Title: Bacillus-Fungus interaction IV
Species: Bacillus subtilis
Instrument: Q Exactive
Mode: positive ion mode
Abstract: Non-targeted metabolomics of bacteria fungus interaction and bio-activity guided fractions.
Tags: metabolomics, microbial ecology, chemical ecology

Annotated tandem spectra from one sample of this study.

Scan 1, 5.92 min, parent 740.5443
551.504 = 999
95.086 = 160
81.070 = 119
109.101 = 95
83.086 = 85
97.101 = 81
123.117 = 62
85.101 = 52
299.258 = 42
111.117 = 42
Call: [M+NH4]+ of PG 32:0, C38H75O10P (rule-based lipid annotation). Only the total of carbons and double bonds is known.
Peak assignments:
  81.070 C6H9+
  83.086 C6H11+
  85.101 C6H13+
  95.086 C7H11+
  97.101 C7H13+
  109.101 C8H13+
  111.117 C8H15+
  123.117 C9H15+
  299.258 C18H35O3+
  551.504 C35H67O4+ (loss of C3H12NO6P)

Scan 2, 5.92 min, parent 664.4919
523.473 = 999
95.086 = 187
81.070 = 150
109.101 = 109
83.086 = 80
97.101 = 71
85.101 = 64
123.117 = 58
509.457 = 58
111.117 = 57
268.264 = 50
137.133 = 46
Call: Fragments are those of a phosphatidylethanolamine. Mass fits PE 30:0, C35H70NO8P, as [M+H]+.
Peak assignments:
  81.070 C6H9+
  83.086 C6H11+
  85.101 C6H13+
  95.086 C7H11+
  97.101 C7H13+
  109.101 C8H13+
  111.117 C8H15+
  123.117 C9H15+
  137.133 C10H17+
  268.264 C17H34NO+
  509.457 C32H61O4+ (loss of C3H10NO4P)
  523.473 C33H63O4+ (loss of C2H8NO4P)

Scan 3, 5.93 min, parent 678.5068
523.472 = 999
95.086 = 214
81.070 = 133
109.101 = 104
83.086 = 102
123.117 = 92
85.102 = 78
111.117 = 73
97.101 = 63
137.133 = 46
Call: Composition C36H73NO8P+; not identified further. Estimated probability 1.00.
Peak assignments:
  81.070 C6H9+
  83.086 C6H11+
  85.102 C6H13+
  95.086 C7H11+
  97.101 C7H13+
  109.101 C8H13+
  111.117 C8H15+
  123.117 C9H15+
  137.133 C10H17+
  523.472 C33H63O4+ (loss of C3H10NO4P)

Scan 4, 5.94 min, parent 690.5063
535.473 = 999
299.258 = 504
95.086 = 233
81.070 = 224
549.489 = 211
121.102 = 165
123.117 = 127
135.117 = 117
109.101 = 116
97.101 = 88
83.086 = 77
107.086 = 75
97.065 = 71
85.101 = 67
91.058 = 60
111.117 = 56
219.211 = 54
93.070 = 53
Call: Composition C37H73NO8P+; not identified further. Estimated probability 1.00.
Peak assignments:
  81.070 C6H9+
  83.086 C6H11+
  85.101 C6H13+
  93.070 C7H9+
  95.086 C7H11+
  97.065 C6H9O+
  97.101 C7H13+
  107.086 C8H11+
  109.101 C8H13+
  111.117 C8H15+
  121.102 C9H13+
  123.117 C9H15+
  135.117 C10H15+
  219.211 C16H27+
  299.258 C18H35O3+
  535.473 C34H63O4+ (loss of C3H10NO4P)
  549.489 C35H65O4+ (loss of C2H8NO4P)

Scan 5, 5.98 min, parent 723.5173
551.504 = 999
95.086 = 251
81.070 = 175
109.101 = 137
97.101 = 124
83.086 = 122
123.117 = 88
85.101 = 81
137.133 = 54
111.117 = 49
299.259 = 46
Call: C38H76O10P+; most likely C38H75O10P as [M+H]+. No structure assigned. Estimated probability 0.98.
Peak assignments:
  81.070 C6H9+
  83.086 C6H11+
  85.101 C6H13+
  95.086 C7H11+
  97.101 C7H13+
  109.101 C8H13+
  111.117 C8H15+
  123.117 C9H15+
  137.133 C10H17+
  299.259 C18H35O3+
  551.504 C35H67O4+ (loss of C3H9O6P)
